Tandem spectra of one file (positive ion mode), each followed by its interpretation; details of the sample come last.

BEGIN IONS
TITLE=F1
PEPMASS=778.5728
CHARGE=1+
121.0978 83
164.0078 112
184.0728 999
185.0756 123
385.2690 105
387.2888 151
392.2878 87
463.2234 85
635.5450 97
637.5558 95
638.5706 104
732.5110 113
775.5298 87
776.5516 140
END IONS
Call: Tentative composition C45H81NO7P+. Likely class: Glycerophospholipids. Confidence 0.74. Observed at 584 s.
Peak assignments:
732.5110 C43H73O7P+•
637.5558 C43H73O3+
387.2888 C25H39O3+
385.2690 C18H42O6P+

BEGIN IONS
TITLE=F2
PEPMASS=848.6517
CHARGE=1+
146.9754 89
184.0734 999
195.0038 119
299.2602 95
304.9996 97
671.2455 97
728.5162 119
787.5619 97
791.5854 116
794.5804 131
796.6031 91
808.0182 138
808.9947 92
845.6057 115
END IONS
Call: ether phosphatidylcholine; PC O-42:6; C50H90NO7P; [M+H]+. Observed at 573 s.
Peak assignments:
796.6031 C49H83NO5P+ (CH8O2 lost)
791.5854 C46H82NO7P+•

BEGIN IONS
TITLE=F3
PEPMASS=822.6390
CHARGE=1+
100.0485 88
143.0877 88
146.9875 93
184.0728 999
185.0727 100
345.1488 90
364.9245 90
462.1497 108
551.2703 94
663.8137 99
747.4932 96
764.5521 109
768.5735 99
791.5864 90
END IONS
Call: [M+H]+ of PC O-40:5, C48H88NO7P (rule-based lipid annotation). Observed at 485 s.

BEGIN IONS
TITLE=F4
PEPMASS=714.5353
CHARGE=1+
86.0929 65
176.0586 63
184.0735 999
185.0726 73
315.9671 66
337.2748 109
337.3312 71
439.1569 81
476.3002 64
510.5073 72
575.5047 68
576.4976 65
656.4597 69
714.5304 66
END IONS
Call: Ion formula C38H78NNaO7P+; adduct and structure open. Likely class: Glycerophospholipids. Another ion of the same compound would help confirm this. Confidence 0.95. Observed at 540 s.
Peak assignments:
656.4597 C34H68NNaO7P+ (C4H10 lost)
337.2748 C21H37O3+

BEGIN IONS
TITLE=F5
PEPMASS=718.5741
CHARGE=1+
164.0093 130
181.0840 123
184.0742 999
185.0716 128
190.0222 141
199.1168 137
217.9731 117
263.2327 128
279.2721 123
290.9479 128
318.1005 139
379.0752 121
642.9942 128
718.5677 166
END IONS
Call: ether phosphatidylcholine; PC O-32:1; C40H80NO7P; [M+H]+. Only the total of carbons and double bonds is known. Observed at 633 s.

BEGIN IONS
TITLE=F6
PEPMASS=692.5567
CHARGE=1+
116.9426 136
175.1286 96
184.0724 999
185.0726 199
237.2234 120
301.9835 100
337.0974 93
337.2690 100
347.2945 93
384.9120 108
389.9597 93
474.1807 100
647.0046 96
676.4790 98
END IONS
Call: ether phosphatidylcholine; PC O-30:0; C38H78NO7P; [M+H]+. Observed at 584 s.
Peak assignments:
347.2945 C23H39O2+

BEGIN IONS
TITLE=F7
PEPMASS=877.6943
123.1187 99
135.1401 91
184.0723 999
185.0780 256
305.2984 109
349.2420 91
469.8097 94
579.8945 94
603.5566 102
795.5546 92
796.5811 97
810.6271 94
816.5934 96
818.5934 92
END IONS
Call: No annotation. Observed at 543 s.

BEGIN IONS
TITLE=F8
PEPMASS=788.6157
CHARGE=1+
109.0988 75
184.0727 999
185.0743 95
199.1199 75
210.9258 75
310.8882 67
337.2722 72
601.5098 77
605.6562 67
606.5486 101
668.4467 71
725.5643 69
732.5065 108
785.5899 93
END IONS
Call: phosphatidylcholine; PC 36:1; C44H86NO8P; [M+H]+. Observed at 454 s.
Peak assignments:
606.5486 C38H72NO4+
605.6562 C42H85O+
337.2722 C21H37O3+

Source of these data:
Mass spectrometer: maXis
Run type: pooled QC
Method: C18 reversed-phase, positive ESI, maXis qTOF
Data set: Cross Sectional CF Sputum Samples
